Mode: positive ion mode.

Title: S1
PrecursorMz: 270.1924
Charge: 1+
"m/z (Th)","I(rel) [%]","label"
"84.9607","4",""
"85.0396","6","C3H5N2O+"
"86.0971","8","C5H12N+"
"98.0607","39","C5H8NO+"
"138.1283","11","C9H16N+"
"141.1021","8","C7H13N2O+"
"166.1233","12","C10H16NO+"
"183.1499","38","C10H19N2O+ (loss of C2H5N3O)"
"211.1447","39","C11H19N2O2+ (loss of CH5N3)"
"212.1482","5",""
"253.1654","4","C12H21N4O2+ (loss of NH3)"
"270.1928","100","C12H24N5O2+ precursor"
-> C12H24N5O2+; most likely C12H23N5O2 as [M+H]+. No structure assigned. Class: Carboxylic acids and derivatives. Estimated probability 0.98. It comes off at 63 s.
Structure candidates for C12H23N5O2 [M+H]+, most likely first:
- cyclo(L-Leu-Arg), CC(C)CC1NC(=O)C(CCCNC(=N)N)NC1=O (44%)
- CCC(C)C1NC(=O)C(CCCNC(=N)N)NC1=O (in silico) (7%)
- none of these (49%)

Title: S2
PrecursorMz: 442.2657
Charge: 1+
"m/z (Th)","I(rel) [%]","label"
"70.0655","30","C4H8N+"
"72.0813","2",""
"86.0969","17","C5H12N+"
"133.0610","7","C4H9N2O3+"
"185.1654","4","C10H21N2O+"
"213.0876","9","C9H13N2O4+"
"230.1138","100","C9H16N3O4+"
"231.1162","8",""
"442.2676","5","C20H36N5O6+ precursor"
-> C20H36N5O6+; most likely C20H35N5O6 as [M+H]+. No structure assigned. Estimated probability 1.00. It comes off at 64 s.
Structure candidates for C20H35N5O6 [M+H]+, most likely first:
- CC(C)CC(N)C(=O)NC(C(=O)N1CCCC1C(=O)NC(CC(N)=O)C(=O)O)C(C)C (in silico) (7%)
- CCC(C)C(N)C(=O)NC(C(=O)N1CCCC1C(=O)NC(CC(N)=O)C(=O)O)C(C)C (in silico) (4%)
- none of these (89%)

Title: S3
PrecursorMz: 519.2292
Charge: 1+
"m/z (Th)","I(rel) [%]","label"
"84.0447","65","C4H6NO+"
"86.0966","67","C5H12N+"
"102.0550","71","C4H8NO2+"
"129.0669","12","C5H9N2O2+"
"130.0510","26","C5H8NO3+"
"148.0609","43","C5H10NO4+"
"197.1288","48","C10H17N2O2+"
"213.0878","9","C9H13N2O4+"
"215.1394","100","C10H19N2O3+"
"216.1441","12",""
"225.1246","14","C11H17N2O3+"
"241.0828","35","C10H13N2O5+"
"243.1344","15","C11H19N2O4+"
"259.0934","46","C10H15N2O6+"
"277.1039","51","C10H17N2O7+"
"354.1648","15","C16H24N3O6+"
"372.1769","21","C16H26N3O7+"
"519.2304","68","C21H35N4O11+ precursor"
-> C21H35N4O11+; most likely C21H34N4O11 as [M+H]+. No structure assigned. Class: Polypeptides. Estimated probability 0.99. It comes off at 66 s.
Structure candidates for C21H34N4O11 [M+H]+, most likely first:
- CC(C)CC(NC(=O)C(N)CCC(=O)O)C(=O)NC(CCC(=O)O)C(=O)NC(CCC(=O)O)C(=O)O (in silico) (15%)
- none of these (85%)

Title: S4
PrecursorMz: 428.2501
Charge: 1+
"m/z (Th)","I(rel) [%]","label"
"70.0651","24","C4H8N+"
"86.0965","13","C5H12N+"
"130.0501","12","C5H8NO3+"
"147.0765","29","C5H11N2O3+"
"157.1334","7","C8H17N2O+"
"227.1038","5","C10H15N2O4+"
"244.1292","100","C10H18N3O4+"
"245.1323","10",""
"428.2514","8","C19H34N5O6+ precursor"
-> C19H34N5O6+; most likely C19H33N5O6 as [M+H]+. No structure assigned. Class: Polypeptides. Estimated probability 1.00. It comes off at 81 s.
Structure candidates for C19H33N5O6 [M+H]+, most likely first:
- CCC(C)C(NC(=O)C(C)N)C(=O)N1CCCC1C(=O)NC(CCC(N)=O)C(=O)O (in silico) (10%)
- CC(C)CC(NC(=O)C(C)N)C(=O)N1CCCC1C(=O)NC(CCC(N)=O)C(=O)O (in silico) (7%)
- none of these (83%)

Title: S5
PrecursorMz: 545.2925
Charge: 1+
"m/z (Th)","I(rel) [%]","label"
"70.0651","16","C4H8N+"
"74.0599","17","C3H8NO+"
"119.0815","37","C4H11N2O2+"
"171.1125","6","C8H15N2O2+"
"195.0774","11","C9H11N2O3+"
"202.1193","11","C8H16N3O3+"
"212.1024","4","C9H14N3O3+"
"215.1389","100","C10H19N2O3+"
"216.1437","10",""
"230.1146","37","C9H16N3O4+"
"316.1861","27",""
"331.1610","39","C13H23N4O6+"
"332.1649","7",""
"527.2834","19","C23H39N6O8+ (loss of H2O)"
"545.2921","51","C23H41N6O9+ precursor"
-> C23H41N6O9+; most likely C23H40N6O9 as [M+H]+. No structure assigned. Class: Carboxylic acids and derivatives. Estimated probability 0.95. It comes off at 81 s.
Structure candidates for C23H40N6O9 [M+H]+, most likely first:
- CC(C)C(NC(=O)C1CCCN1C(=O)C(NC(=O)C(CCC(N)=O)NC(=O)C(N)C(C)O)C(C)O)C(=O)O (in silico) (22%)
- none of these (78%)

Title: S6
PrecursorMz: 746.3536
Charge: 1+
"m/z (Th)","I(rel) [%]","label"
"70.0649","14","C4H8N+"
"129.1025","7","C6H13N2O+"
"147.1127","8","C6H15N2O2+"
"167.0819","7","C8H11N2O2+"
"195.0757","5","C9H11N2O3+"
"217.1338","58","C13H17N2O+"
"218.1363","6",""
"226.1546","15","C11H20N3O2+"
"244.1307","5",""
"244.1658","79","C11H22N3O3+"
"245.1293","5","C14H17N2O2+"
"245.1684","9",""
"259.0742","17",""
"292.1295","6",""
"328.1330","6",""
"488.2879","4",""
"682.3535","7",""
"746.3519","100","C35H52N7O9S+ precursor"
-> C35H52N7O9S+; most likely C35H51N7O9S as [M+H]+. No structure assigned. Class: Polypeptides. Estimated probability 0.92. It comes off at 255 s.
Structure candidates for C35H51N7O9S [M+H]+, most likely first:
- CS(=O)CCC(NC(=O)C1CCC(=O)N1)C(=O)N1CCCC1C(=O)NC(Cc1ccccc1)C(=O)N1CCCC1C(=O)NC(CCCCN)C(=O)O (in silico) (21%)
- none of these (79%)

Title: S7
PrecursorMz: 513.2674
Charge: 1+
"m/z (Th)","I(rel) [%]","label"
"70.0652","9","C4H8N+"
"86.0965","9","C5H12N+"
"110.0713","6","C5H8N3+"
"129.1027","5","C6H13N2O+"
"138.0528","16","C5H9NNaO2+"
"158.0574","6",""
"251.1370","5",""
"267.1101","8",""
"303.1314","28",""
"400.1856","42",""
"401.1850","6",""
"406.2169","4",""
"513.2687","100","C25H38N4NaO6+ precursor"
-> C25H38N4NaO6+; most likely C25H38N4O6 as [M+Na]+. No structure assigned. Estimated probability 0.96. It comes off at 287 s.
Structure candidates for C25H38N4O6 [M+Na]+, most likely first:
- tyrosyl-l-valyl-l-prolyl-l-leucine, CC(C)CC(NC(=O)C1CCCN1C(=O)C(NC(=O)C(N)Cc1ccc(O)cc1)C(C)C)C(=O)O (12%)
- CCC(C)C(NC(=O)C1CCCN1C(=O)C(NC(=O)C(N)Cc1ccc(O)cc1)C(C)C)C(=O)O (in silico) (4%)
- none of these (84%)

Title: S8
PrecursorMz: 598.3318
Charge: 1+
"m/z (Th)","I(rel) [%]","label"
"70.0649","3","C4H8N+"
"132.0530","2",""
"251.1375","3",""
"291.1430","3",""
"348.1899","4",""
"387.2132","3",""
"388.1959","11",""
"455.2742","12",""
"456.2765","4",""
"501.2799","19",""
"502.2850","6",""
"598.3318","100","C28H45N7NaO6+ precursor"
-> C28H45N7NaO6+; most likely C28H45N7O6 as [M+Na]+. No structure assigned. Class: Polypeptides. Estimated probability 0.97. It comes off at 294 s.
Structure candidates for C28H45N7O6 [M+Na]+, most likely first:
- CC(C)CC(NC(=O)C1CCCN1C(=O)C(CC(C)C)NC(=O)C(N)Cc1cnc[nH]1)C(=O)N1CCCC1C(=O)O (30%)
- CCC(C)C(NC(=O)C1CCCN1C(=O)C(NC(=O)C(N)Cc1cnc[nH]1)C(C)CC)C(=O)N1CCCC1C(=O)O (in silico) (4%)
- none of these (66%)

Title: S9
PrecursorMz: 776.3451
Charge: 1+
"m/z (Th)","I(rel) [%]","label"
"70.0650","11","C4H8N+"
"88.0402","4",""
"136.0759","28","C8H10NO+"
"159.0764","3",""
"197.1290","15","C10H17N2O2+"
"203.1027","100",""
"204.1061","11",""
"225.1234","17","C11H17N2O3+"
"340.1502","57",""
"341.1542","8",""
"366.1649","6",""
"383.1922","9",""
"411.1874","13",""
"574.2496","41",""
"575.2544","13",""
"773.4285","6",""
"774.4355","6",""
"776.3451","28","C35H50N7O13+ precursor"
-> C35H50N7O13+; most likely C35H49N7O13 as [M+H]+. No structure assigned. Class: Polypeptides. Estimated probability 0.96. It comes off at 298 s.
Structure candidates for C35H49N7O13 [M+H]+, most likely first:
- CC(C)CC(NC(=O)C1CCC(=O)N1)C(=O)NC(CC(=O)O)C(=O)NC(C)C(=O)NC(Cc1ccc(O)cc1)C(=O)N1CCCC1C(=O)NC(CO)C(=O)O (in silico) (15%)
- none of these (85%)

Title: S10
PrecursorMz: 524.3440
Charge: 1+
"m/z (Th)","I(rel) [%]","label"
"70.0651","42","C4H8N+"
"72.0809","8","C4H10N+"
"86.0964","23","C5H12N+"
"116.0711","28","C5H10NO2+"
"169.1336","100","C9H17N2O+"
"170.1369","12",""
"185.1652","20","C10H21N2O+"
"197.1290","45","C10H17N2O2+"
"213.1595","15","C11H21N2O2+"
"215.1388","9","C10H19N2O3+"
"229.1543","6","C11H21N2O3+"
"310.2112","15",""
"312.1912","76","C15H26N3O4+"
"313.1946","12",""
"381.2843","7",""
"409.2803","38","C21H37N4O4+"
"410.2823","10",""
"524.3450","32","C26H46N5O6+ precursor"
-> C26H46N5O6+; most likely C26H45N5O6 as [M+H]+. No structure assigned. Class: Polypeptides. Estimated probability 0.95. It comes off at 310 s.
Structure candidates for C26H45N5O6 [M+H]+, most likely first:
- CC(C)CC(NC(=O)C(N)C(C)C)C(=O)N1CCCC1C(=O)NC(C(=O)N1CCCC1C(=O)O)C(C)C (45%)
- CCC(C)C(NC(=O)C(N)C(C)C)C(=O)N1CCCC1C(=O)NC(C(=O)N1CCCC1C(=O)O)C(C)C (in silico) (5%)
- none of these (50%)

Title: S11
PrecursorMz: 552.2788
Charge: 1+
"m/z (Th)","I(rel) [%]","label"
"70.0650","4","C4H8N+"
"176.0785","1",""
"195.0740","3",""
"229.1553","3",""
"251.1371","2",""
"285.1224","2",""
"296.1375","14",""
"297.1418","3",""
"324.1317","5",""
"342.1429","25",""
"343.1468","4",""
"438.2125","6",""
"439.1956","62",""
"440.2002","13",""
"441.2010","1",""
"552.2792","100","C27H39N5NaO6+ precursor"
-> C27H39N5NaO6+; most likely C27H39N5O6 as [M+Na]+. No structure assigned. Class: Polypeptides. Estimated probability 0.99. It comes off at 349 s.
Structure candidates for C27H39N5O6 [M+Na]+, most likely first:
- CCC(C)C(NC(=O)C1CCCN1C(=O)C(Cc1ccccc1)NC(=O)C1CCCN1C(=O)CN)C(=O)O (48%)
- CC(C)CC(NC(=O)C1CCCN1C(=O)C(Cc1ccccc1)NC(=O)C1CCCN1C(=O)CN)C(=O)O (11%)
- none of these (41%)

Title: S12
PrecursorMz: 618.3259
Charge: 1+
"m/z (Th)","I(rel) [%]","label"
"70.0655","11","C4H8N+"
"72.0813","7","C4H10N+"
"86.0967","20","C5H12N+"
"136.0757","37","C8H10NO+"
"185.1657","41","C10H21N2O+"
"186.1686","6",""
"213.1601","28","C11H21N2O2+"
"217.1329","12","C13H17N2O+"
"230.1144","16","C9H16N3O4+"
"376.2227","9",""
"512.2490","10","C26H34N5O6+"
"512.7526","5",""
"616.3035","7",""
"618.3250","100","C34H44N5O6+ precursor"
-> Composition C34H44N5O6+; not identified further. Another ion of the same compound would help confirm this. Estimated probability 0.91. It comes off at 403 s.

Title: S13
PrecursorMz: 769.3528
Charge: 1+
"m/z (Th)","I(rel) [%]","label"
"70.0656","2","C4H8N+"
"233.1281","4",""
"244.1292","2",""
"398.1698","4",""
"509.2397","3",""
"626.2941","4",""
"672.3001","10",""
"673.3041","5",""
"766.8426","2",""
"769.3513","100","C39H50N6NaO9+ precursor"
-> C39H50N6NaO9+; most likely C39H50N6O9 as [M+Na]+. No structure assigned. Class: Polypeptides. Another ion of the same compound would help confirm this. Estimated probability 0.90. It comes off at 421 s.

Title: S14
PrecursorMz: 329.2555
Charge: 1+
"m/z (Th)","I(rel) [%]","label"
"70.0656","13","C4H8N+"
"112.0877","5","C5H10N3+"
"115.0871","5","C5H11N2O+"
"116.0710","17","C5H10NO2+"
"130.0982","6","C5H12N3O+"
"158.0934","12","C6H12N3O2+"
"175.1194","10","C6H15N4O2+"
"270.2081","5","C15H28NO3+ (loss of CH5N3)"
"312.2283","4","C16H30N3O3+ (loss of NH3)"
"329.2553","100","C16H33N4O3+ precursor"
-> C16H33N4O3+; most likely C16H32N4O3 as [M+H]+. No structure assigned. Class: Carboxylic acids and derivatives. Estimated probability 0.99. It comes off at 450 s.

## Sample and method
Sample origin: Burkholderia
MS platform: impact
Extract: solid-phase extraction
Strain: Burkholderia cenocepacia J2315
Time: 24 h
Medium: LB
Dataset: Burkholderia trimethoprim LB
